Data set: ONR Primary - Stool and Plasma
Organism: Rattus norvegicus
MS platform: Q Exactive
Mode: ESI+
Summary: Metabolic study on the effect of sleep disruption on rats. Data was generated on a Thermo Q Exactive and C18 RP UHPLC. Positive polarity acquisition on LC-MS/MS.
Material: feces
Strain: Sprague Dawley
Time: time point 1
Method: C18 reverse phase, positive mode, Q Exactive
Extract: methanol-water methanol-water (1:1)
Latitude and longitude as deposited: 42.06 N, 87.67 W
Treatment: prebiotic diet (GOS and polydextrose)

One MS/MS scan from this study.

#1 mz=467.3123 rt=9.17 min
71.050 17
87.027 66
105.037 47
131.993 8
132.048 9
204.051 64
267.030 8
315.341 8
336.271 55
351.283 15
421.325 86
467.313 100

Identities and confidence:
1 (467.3123): Not annotated.
